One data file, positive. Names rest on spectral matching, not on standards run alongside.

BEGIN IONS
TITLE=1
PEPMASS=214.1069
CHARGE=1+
57.0700 11 C4H9+
58.0734 2
70.0651 3
81.0697 2
85.0646 7 C5H9O+
86.0962 9 C5H12N+
102.0183 2
129.0906 2
139.0728 2
144.1017 2
149.9403 2
151.0724 19
151.1115 2
153.0902 3
154.0856 3
155.0698 2
172.0964 100 C8H14NO3+
173.1000 4
195.1009 2
196.0964 7 C10H14NO3+
197.1167 6
214.1070 25 C10H16NO4+ (precursor)
END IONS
Ion formula C10H16NO4+; adduct and structure open. Confidence 1.00. tR 1.6 min.

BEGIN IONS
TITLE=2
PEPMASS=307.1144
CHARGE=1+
81.0696 1
113.0595 3
135.0437 5 C8H7O2+
136.0387 1
165.0658 3
221.0116 2
229.0830 48 C12H14NaO3+
230.0873 3
247.0936 100 C12H16NaO4+
248.0967 7
261.0438 2
276.9950 4
307.1133 10 C14H20NaO6+ (precursor)
END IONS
Likely formula C14H20O6 ([M+Na]+, ion C14H20NaO6+). Confidence 0.90. tR 1.6 min.

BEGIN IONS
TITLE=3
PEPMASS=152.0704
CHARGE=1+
67.0542 3
79.0541 6 C6H7+
81.0698 3
83.0490 4 C5H7O+
84.0555 6
93.0697 5 C7H9+
95.0490 3
105.0333 3
107.0490 4
107.0854 6
110.0599 100 C6H8NO+
111.0438 9 C6H7O2+
111.0631 4
111.0801 5
111.9681 6
125.0231 7
125.0594 3
125.0958 3
129.9788 4
135.0439 7 C8H7O2+
135.0913 45
152.0694 15 C8H10NO2+ (precursor)
END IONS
Likely formula C8H9NO2 ([M+H]+, ion C8H10NO2+). Confidence 0.95. tR 1.6 min.
Candidates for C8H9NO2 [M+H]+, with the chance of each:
  Acetaminophen, CC(=O)Nc1ccc(O)cc1 35%
  3-Acetamidophenol, CC(=O)Nc1cccc(O)c1 12%
  something else 53%

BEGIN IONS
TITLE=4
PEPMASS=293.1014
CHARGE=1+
69.0334 3 C4H5O+
135.0438 3
197.0594 3 C13H9O2+
198.0670 3
201.0905 8 C13H13O2+
203.1064 3 C13H15O2+
209.0185 4
211.0751 4 C14H11O2+
213.0906 5 C14H13O2+
215.0695 2 C13H11O3+
225.0540 2 C14H9O3+
229.0854 26 C14H13O3+
230.0887 2
231.1008 4 C14H15O3+
239.0695 7 C15H11O3+
243.0641 2
247.0963 2
257.0802 100 C15H13O4+
258.0836 9
275.0908 34 C15H15O5+
276.0940 3
293.1014 4 C15H17O6+ (precursor)
END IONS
Level 2: Altenuene | C15H16O6 | [M+H]+ | COc1cc(O)c2c(c1)C1=CC(O)C(O)CC1(C)OC2=O. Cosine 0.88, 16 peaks. tR 1.6 min.

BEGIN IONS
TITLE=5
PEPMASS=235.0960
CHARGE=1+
57.0701 5 C4H9+
147.0435 6 C9H7O2+
161.0596 4 C10H9O2+
161.0957 17 C11H13O+
163.0495 4
173.0542 4
174.0675 10
175.0750 32 C11H11O2+
176.0331 4
179.1059 4
185.0593 18 C12H9O2+
189.0545 4
189.0906 38 C12H13O2+
191.0699 38 C11H11O3+
191.1054 4
193.0493 8 C10H9O4+
201.0541 5 C12H9O3+
207.0648 17 C11H11O4+
217.0484 10
217.0853 100 C13H13O3+
218.0845 6
235.0950 82 C13H15O4+ (precursor)
END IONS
Likely formula C13H14O4 ([M+H]+, ion C13H15O4+). Confidence 0.82. tR 1.7 min.

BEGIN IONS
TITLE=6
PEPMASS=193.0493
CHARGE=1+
56.9650 1
119.0489 5 C8H7O+
131.0489 3
140.0303 2
147.0437 100 C9H7O2+
148.0471 5
149.0355 1
149.0594 4 C9H9O2+
151.0386 17 C8H7O3+
165.0543 2
174.0546 5
175.0386 5 C10H7O3+
175.0766 2
193.0492 32 C10H9O4+ (precursor)
END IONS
Likely formula C10H8O4 ([M+H]+, ion C10H9O4+). Confidence 0.86. tR 1.7 min.

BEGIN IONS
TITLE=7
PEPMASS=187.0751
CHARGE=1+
57.0701 13
58.0734 1
81.0697 2
85.0282 6 C4H5O2+
85.0646 1
88.0214 1
102.0548 11
102.0912 12
103.0945 1
123.0802 1
131.0853 8 C10H11+
141.0696 4
144.0567 25 C10H8O+•
145.0645 100 C10H9O+
146.0679 7
158.0680 3
159.0802 29 C11H11O+
160.0836 2
169.0642 4
169.0760 1
170.0264 1
187.0751 45 C12H11O2+ (precursor)
END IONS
Ion formula C12H11O2+; adduct and structure open. Confidence 1.00. tR 1.7 min.

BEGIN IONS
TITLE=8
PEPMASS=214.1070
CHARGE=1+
57.0701 11 C4H9+
58.0734 1
69.0698 1
81.0697 2
85.0646 7 C5H9O+
86.0963 8 C5H12N+
95.0854 2
102.0184 2
111.0803 1
112.0756 1
129.0908 2
139.0726 3
144.1015 1
149.9404 2
151.0728 5
154.0857 3
155.0699 3
172.0965 100 C8H14NO3+
173.1001 5
196.0960 3
197.1170 2
214.1071 22 C10H16NO4+ (precursor)
END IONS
Ion formula C10H16NO4+; adduct and structure open. Confidence 1.00. tR 1.8 min.

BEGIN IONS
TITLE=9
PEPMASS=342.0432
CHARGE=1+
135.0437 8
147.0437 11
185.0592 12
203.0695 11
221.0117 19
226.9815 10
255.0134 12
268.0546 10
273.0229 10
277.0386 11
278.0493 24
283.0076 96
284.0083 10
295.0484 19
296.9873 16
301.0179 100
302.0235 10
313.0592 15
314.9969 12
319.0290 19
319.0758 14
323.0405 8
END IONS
Unknown. tR 1.8 min.

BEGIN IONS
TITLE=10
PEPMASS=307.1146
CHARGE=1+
57.0336 2
113.0591 2
135.0439 4
147.0438 4
149.0597 2
155.0463 2
165.0656 2
185.0588 3
188.0706 2
203.0699 2
229.0831 91 C12H14NaO3+
230.0864 7
247.0937 100 C12H16NaO4+
248.0971 9
257.0450 2
261.0427 4
265.0445 6
266.0496 5
270.1096 2
276.9966 3
279.0540 3
307.1142 10 C14H20NaO6+ (precursor)
END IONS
Likely formula C14H20O6 ([M+Na]+, ion C14H20NaO6+). Confidence 0.90. tR 1.8 min.

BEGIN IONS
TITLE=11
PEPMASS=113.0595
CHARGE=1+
53.0025 2
57.0338 2
67.0542 10 C5H7+
68.0495 5
69.0335 63 C4H5O+
69.0698 4 C5H9+
70.0287 6
70.0369 1
71.0491 7 C4H7O+
72.9370 15
79.0541 5
84.0444 2
85.0648 4 C5H9O+
90.9475 9
95.0127 3
95.0490 6 C6H7O+
95.0853 2
96.0078 4
96.0806 8
97.0644 1
108.9581 3
113.0595 100 C6H9O2+ (precursor)
END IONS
Ion formula C6H9O2+; adduct and structure open. Confidence 1.00. tR 1.8 min.
Candidates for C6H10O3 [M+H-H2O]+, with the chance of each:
  (Hydroxyethyl)methacrylate, C=C(C)C(=O)OCCO 14%
  something else 86%

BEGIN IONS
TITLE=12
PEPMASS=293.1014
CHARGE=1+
69.0334 3 C4H5O+
135.0438 3
169.0640 2 C12H9O+
197.0593 3 C13H9O2+
198.0674 3
201.0907 7 C13H13O2+
203.1063 2 C13H15O2+
211.0750 4 C14H11O2+
213.0906 5 C14H13O2+
215.0696 2 C13H11O3+
225.0540 2 C14H9O3+
229.0855 23 C14H13O3+
230.0890 2
231.1011 5 C14H15O3+
239.0696 6 C15H11O3+
243.0652 2
247.0960 3
257.0803 100 C15H13O4+
258.0838 8
275.0909 36 C15H15O5+
276.0942 3
293.1016 5 C15H17O6+ (precursor)
END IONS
Level 2: Altenuene | C15H16O6 | [M+H]+ | COc1cc(O)c2c(c1)C1=CC(O)C(O)CC1(C)OC2=O. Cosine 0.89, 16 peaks. tR 1.8 min.

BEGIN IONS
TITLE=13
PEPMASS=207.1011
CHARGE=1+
84.9595 38
102.9701 9
105.0698 7 C8H9+
107.0102 6
120.0806 9
124.0731 12
125.9861 5
133.0646 76 C9H9O+
134.0681 5
135.0438 100 C8H7O2+
136.0470 5
143.0853 11 C11H11+
143.9966 21
145.0646 13 C10H9O+
147.0438 10 C9H7O2+
147.0803 15 C10H11O+
161.0594 27 C10H9O2+
161.0957 27 C11H13O+
171.0801 25 C12H11O+
189.0544 7
189.0907 16 C12H13O2+
207.1001 12 C12H15O3+ (precursor)
END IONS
Ion formula C12H15O3+; adduct and structure open. Confidence 0.99. tR 1.8 min.

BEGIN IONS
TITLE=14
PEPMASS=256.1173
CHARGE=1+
57.0336 10 C3H5O+
57.0701 5 C4H9+
69.0700 5 C5H9+
95.0852 5 C7H11+
133.0647 5 C9H9O+
147.0437 100 C9H7O2+
148.0471 5
149.0229 13
161.0593 21 C10H9O2+
163.0725 11
165.0543 14 C9H9O3+
175.0754 6 C11H11O2+
181.0318 6
185.0585 5 C12H9O2+
187.0760 4
203.0699 26 C12H11O3+
211.0748 5
221.0803 26 C12H13O4+
228.9972 5
229.0856 10
239.0691 6
239.0907 15 C12H15O5+
END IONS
Likely formula C12H14O5 ([M+NH4]+, ion C12H18NO5+). Confidence 0.99. tR 1.9 min.

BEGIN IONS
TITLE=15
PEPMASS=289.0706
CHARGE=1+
113.0595 11
114.0627 6
151.0386 15 C8H7O3+
181.0311 12
185.0594 8 C12H9O2+
187.0749 9 C12H11O2+
203.9864 10
211.9759 12
215.0704 20 C13H11O3+
220.9897 11
221.9969 35
223.0272 5
227.0703 10 C14H11O3+
239.0009 7
243.0643 45 C14H11O4+
245.0806 12 C14H13O4+
247.9763 13
249.1086 10
265.9871 26
271.0595 93 C15H11O5+
272.0621 8
289.0700 100 C15H13O6+ (precursor)
END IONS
Ion formula C15H13O6+; adduct and structure open. Confidence 0.98. tR 1.9 min.

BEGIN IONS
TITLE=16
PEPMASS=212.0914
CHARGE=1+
56.9650 4
57.0701 100 C4H9+
70.0651 8 C4H8N+
81.0697 3
83.0489 3
85.0647 15 C5H9O+
95.0489 3
97.9912 3
116.0017 3
128.0340 16 C5H6NO3+
136.0280 8
139.0233 3
140.0341 5 C6H6NO3+
148.0277 10
151.0728 6
152.0698 3
156.0651 6 C7H10NO3+
170.0808 34 C8H12NO3+
185.0593 8
194.0809 6 C10H12NO3+
203.0700 4
212.0923 11 C10H14NO4+ (precursor)
END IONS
Ion formula C10H14NO4+; adduct and structure open. Confidence 1.00. tR 1.9 min.

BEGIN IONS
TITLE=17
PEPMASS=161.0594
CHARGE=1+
79.0541 1 C6H7+
84.9594 2
91.0541 7 C7H7+
103.0539 1 C8H7+
105.0697 14 C8H9+
114.9710 1
115.0540 1 C9H7+
117.0692 1 C9H9+
119.0491 1 C8H7O+
119.0854 1
120.0443 3
120.0806 1
121.0643 1
123.0803 1
133.0646 22 C9H9O+
133.1007 2
134.0682 1
137.9868 4
138.0340 5
138.9856 3
144.0446 1
161.0595 100 C10H9O2+ (precursor)
END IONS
Ion formula C10H9O2+; adduct and structure open. Confidence 1.00. tR 1.9 min.

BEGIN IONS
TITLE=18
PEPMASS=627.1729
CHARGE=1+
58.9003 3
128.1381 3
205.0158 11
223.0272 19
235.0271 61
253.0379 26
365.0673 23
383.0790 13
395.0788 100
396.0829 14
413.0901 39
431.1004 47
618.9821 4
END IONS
Not annotated. tR 1.9 min.

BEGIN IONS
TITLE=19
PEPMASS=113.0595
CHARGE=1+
53.0025 2
57.0337 2
67.0543 11 C5H7+
68.0495 5
69.0335 64 C4H5O+
69.0699 5 C5H9+
70.0287 7
70.0368 2
70.0650 1
71.0490 7 C4H7O+
72.9370 11
79.0541 5
85.0646 3 C5H9O+
90.9475 7
95.0126 3
95.0489 7 C6H7O+
95.0853 2
96.0078 4
96.0806 10
97.0648 2
108.9580 2
113.0595 100 C6H9O2+ (precursor)
END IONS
Ion formula C6H9O2+; adduct and structure open. Confidence 1.00. tR 2.0 min.
Candidates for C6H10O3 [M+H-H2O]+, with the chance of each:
  (Hydroxyethyl)methacrylate, C=C(C)C(=O)OCCO 14%
  something else 86%

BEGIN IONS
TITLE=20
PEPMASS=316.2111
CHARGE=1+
62.0602 6 C2H8NO+
81.0697 5 C6H9+
84.0807 3
102.0912 100 C5H12NO+
103.0944 3
115.0388 4
123.1166 23 C9H15+
124.1201 1
128.1068 4 C7H14NO+
133.0494 1
149.0596 1
184.1694 2
216.1226 1
223.0273 1
235.0273 2
253.0380 1
316.2110 45 C16H30NO5+ (precursor)
END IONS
Likely formula C16H29NO5 ([M+H]+, ion C16H30NO5+). Confidence 0.91. tR 2.0 min.
Candidates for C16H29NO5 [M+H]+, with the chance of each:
  COC(=O)CCC(=O)OCCN1C(C)(C)CC(O)CC1(C)C 11%
  CC1(C)CC(OC(=O)CCCC(=O)O)CC(C)(C)N1CCO (in silico) 3%
  COC(=O)CCC(=O)OC1CC(C)(C)N(CCO)C(C)(C)C1 (in silico) 3%
  something else 83%

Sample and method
Source: Alternaria
Acquired on: Q Exactive
Sample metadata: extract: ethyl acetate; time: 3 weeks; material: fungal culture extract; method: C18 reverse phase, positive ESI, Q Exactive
Study: Chemical and Genetic Fungal Diversity
Keywords: LCMS, ALTERNARIA
